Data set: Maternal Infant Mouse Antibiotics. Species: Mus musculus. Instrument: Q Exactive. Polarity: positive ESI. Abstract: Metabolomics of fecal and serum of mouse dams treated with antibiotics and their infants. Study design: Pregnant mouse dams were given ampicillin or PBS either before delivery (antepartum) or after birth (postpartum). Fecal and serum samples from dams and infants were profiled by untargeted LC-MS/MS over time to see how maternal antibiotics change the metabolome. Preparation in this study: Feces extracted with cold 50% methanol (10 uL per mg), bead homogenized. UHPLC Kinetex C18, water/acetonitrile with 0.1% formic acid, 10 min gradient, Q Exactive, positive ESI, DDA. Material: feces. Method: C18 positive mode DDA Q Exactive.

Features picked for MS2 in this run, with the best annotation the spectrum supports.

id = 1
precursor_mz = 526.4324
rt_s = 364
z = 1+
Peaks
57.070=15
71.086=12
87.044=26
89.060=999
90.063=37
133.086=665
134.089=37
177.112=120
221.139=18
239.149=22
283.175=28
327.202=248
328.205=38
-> Likely formula C27H56O8 ([M+NH4]+, ion C27H60NO8+). Class: Organooxygen compounds.
Ranked candidates for C27H56O8 [M+NH4]+: CCCCCCCCCCCCCOCCOCCOCCOCCOCCOCCOCCO (0.19) | CCCCCCCCCCCC(C)OCCOCCOCCOCCOCCOCCOCCO (in silico) (0.10) | something else (0.71)
Peak assignments: 327.202 C14H31O8+ (loss of C13H29N)

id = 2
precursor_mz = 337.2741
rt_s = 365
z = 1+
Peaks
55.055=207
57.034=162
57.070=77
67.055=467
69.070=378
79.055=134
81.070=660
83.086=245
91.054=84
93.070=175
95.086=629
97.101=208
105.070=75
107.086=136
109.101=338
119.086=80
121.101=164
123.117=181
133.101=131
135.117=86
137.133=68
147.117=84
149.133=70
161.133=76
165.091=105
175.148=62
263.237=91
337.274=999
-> The ion is C21H37O3+.
Peak assignments: 337.274 C21H37O3+ (precursor) | 263.237 C18H31O+ (loss of C3H6O2) | 175.148 C13H19+ (loss of C8H18O3) | 165.091 C10H13O2+ (loss of C11H24O) | 161.133 C12H17+ (loss of C9H20O3) | 149.133 C11H17+ (loss of C10H20O3) | 147.117 C11H15+ (loss of C10H22O3) | 137.133 C10H17+ | 135.117 C10H15+ | 133.101 C10H13+ | 123.117 C9H15+ | 119.086 C9H11+ | 109.101 C8H13+ | 107.086 C8H11+ | 105.070 C8H9+ | 97.101 C7H13+ | 95.086 C7H11+ | 93.070 C7H9+ | 91.054 C7H7+ | 83.086 C6H11+ | 81.070 C6H9+ | 79.055 C6H7+ | 69.070 C5H9+ | 67.055 C5H7+ | 57.070 C4H9+ | 57.034 C3H5O+ | 55.055 C4H7+

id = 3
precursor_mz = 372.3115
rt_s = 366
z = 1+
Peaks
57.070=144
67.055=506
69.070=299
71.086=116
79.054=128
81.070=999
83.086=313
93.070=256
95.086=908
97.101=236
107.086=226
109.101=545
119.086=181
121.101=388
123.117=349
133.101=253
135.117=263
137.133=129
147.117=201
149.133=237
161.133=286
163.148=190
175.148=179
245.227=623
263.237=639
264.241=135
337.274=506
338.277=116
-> C21H38O4, seen as [M+NH4]+: MG 18:2. Class: monoacylglycerol.
Peak assignments: 337.274 C21H37O3+ (loss of H2O + NH3) | 263.237 C18H31O+ (loss of C3H11NO3) | 245.227 C18H29+ (loss of C3H13NO4) | 175.148 C13H19+ (loss of C8H23NO4) | 163.148 C12H19+ | 161.133 C12H17+ | 149.133 C11H17+ | 147.117 C11H15+ | 137.133 C10H17+ | 135.117 C10H15+ | 133.101 C10H13+ | 123.117 C9H15+ | 119.086 C9H11+ | 109.101 C8H13+ | 107.086 C8H11+ | 97.101 C7H13+ | 95.086 C7H11+ | 93.070 C7H9+ | 83.086 C6H11+ | 81.070 C6H9+ | 79.054 C6H7+ | 71.086 C5H11+

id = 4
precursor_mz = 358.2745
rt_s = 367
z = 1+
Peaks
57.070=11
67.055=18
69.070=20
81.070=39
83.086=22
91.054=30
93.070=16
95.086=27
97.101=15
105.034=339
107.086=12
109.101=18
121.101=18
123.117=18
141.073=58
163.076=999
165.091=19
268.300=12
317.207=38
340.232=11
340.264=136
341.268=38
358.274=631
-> Ion C23H36NO2+; neutral C23H35NO2, RDBE 7; structure open.
Peak assignments: 358.274 C23H36NO2+ (precursor) | 340.264 C23H34NO+ (loss of H2O) | 163.076 C10H11O2+ (loss of C13H25N) | 105.034 C7H5O+

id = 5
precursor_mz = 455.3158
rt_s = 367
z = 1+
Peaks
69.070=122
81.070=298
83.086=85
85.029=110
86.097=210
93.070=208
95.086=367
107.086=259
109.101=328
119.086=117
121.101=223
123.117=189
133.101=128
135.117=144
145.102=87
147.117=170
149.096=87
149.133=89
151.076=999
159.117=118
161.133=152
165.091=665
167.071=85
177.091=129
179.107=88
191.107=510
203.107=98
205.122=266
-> Precursor ion composition C29H43O4+; no structure assigned.
Peak assignments: 205.122 C13H17O2+ | 203.107 C13H15O2+ | 191.107 C12H15O2+ | 179.107 C11H15O2+ | 177.091 C11H13O2+ | 167.071 C9H11O3+ | 165.091 C10H13O2+ | 161.133 C12H17+ | 159.117 C12H15+ | 151.076 C9H11O2+ | 149.133 C11H17+ | 149.096 C10H13O+ | 147.117 C11H15+ | 145.102 C11H13+ | 135.117 C10H15+ | 133.101 C10H13+ | 123.117 C9H15+ | 119.086 C9H11+ | 109.101 C8H13+ | 107.086 C8H11+ | 95.086 C7H11+ | 93.070 C7H9+ | 85.029 C4H5O2+ | 83.086 C6H11+ | 81.070 C6H9+ | 69.070 C5H9+

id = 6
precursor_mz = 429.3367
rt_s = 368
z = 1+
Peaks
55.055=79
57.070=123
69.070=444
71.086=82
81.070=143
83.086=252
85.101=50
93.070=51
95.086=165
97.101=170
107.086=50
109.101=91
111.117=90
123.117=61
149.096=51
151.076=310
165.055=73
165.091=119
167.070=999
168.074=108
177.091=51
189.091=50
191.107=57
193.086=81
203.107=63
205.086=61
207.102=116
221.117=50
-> The ion is C28H45O3+. Class: Prenol lipids.
Peak assignments: 221.117 C13H17O3+ | 207.102 C12H15O3+ | 205.086 C12H13O3+ | 203.107 C13H15O2+ | 193.086 C11H13O3+ | 191.107 C12H15O2+ | 189.091 C12H13O2+ | 177.091 C11H13O2+ | 167.070 C9H11O3+ | 165.091 C10H13O2+ | 165.055 C9H9O3+ | 151.076 C9H11O2+ | 149.096 C10H13O+ | 123.117 C9H15+ | 111.117 C8H15+ | 109.101 C8H13+ | 107.086 C8H11+ | 97.101 C7H13+ | 95.086 C7H11+ | 93.070 C7H9+ | 85.101 C6H13+ | 83.086 C6H11+ | 81.070 C6H9+ | 71.086 C5H11+ | 69.070 C5H9+ | 57.070 C4H9+ | 55.055 C4H7+

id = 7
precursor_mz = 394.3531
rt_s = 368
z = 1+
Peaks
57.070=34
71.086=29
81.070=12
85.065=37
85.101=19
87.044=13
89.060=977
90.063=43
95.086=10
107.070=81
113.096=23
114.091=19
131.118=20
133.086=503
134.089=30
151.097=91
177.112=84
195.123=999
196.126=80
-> Likely formula C21H44O5 ([M+NH4]+, ion C21H48NO5+). Class: Organooxygen compounds.
Ranked candidates for C21H44O5 [M+NH4]+: 2-[2-[2-(2-tridecoxyethoxy)ethoxy]ethoxy]ethanol, CCCCCCCCCCCCCOCCOCCOCCOCCO (0.13) | 2-[2-[2-(2-tridecan-7-yloxyethoxy)ethoxy]ethoxy]ethanol, CCCCCCC(CCCCCC)OCCOCCOCCOCCO (0.06) | CCCCCCCCCCCC(C)OCCOCCOCCOCCO (in silico) (0.04) | something else (0.77)
Peak assignments: 195.123 C8H19O5+ (loss of C13H29N) | 151.097 C6H15O4+ | 107.070 C4H11O3+

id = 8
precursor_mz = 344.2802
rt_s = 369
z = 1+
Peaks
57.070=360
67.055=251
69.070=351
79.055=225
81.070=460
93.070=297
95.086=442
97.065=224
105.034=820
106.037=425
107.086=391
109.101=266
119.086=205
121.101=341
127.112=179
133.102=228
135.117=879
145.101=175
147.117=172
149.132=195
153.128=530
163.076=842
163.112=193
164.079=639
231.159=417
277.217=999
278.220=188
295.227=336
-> Likely formula C19H34O4 ([M+NH4]+, ion C19H38NO4+).
Peak assignments: 295.227 C18H31O3+ (loss of CH7NO) | 277.217 C18H29O2+ (loss of CH9NO2) | 231.159 C12H23O4+ (loss of C7H15N) | 163.112 C11H15O+ (loss of C8H23NO3) | 163.076 C10H11O2+ (loss of C9H27NO2) | 153.128 C10H17O+ (loss of C9H21NO3) | 149.132 C11H17+ (loss of C8H21NO4) | 147.117 C11H15+ (loss of C8H23NO4) | 145.101 C11H13+ (loss of C8H25NO4) | 135.117 C10H15+ | 133.102 C10H13+ | 127.112 C8H15O+ | 119.086 C9H11+ | 109.101 C8H13+ | 107.086 C8H11+ | 105.034 C7H5O+ | 97.065 C6H9O+ | 95.086 C7H11+ | 93.070 C7H9+ | 81.070 C6H9+ | 79.055 C6H7+ | 69.070 C5H9+ | 67.055 C5H7+ | 57.070 C4H9+
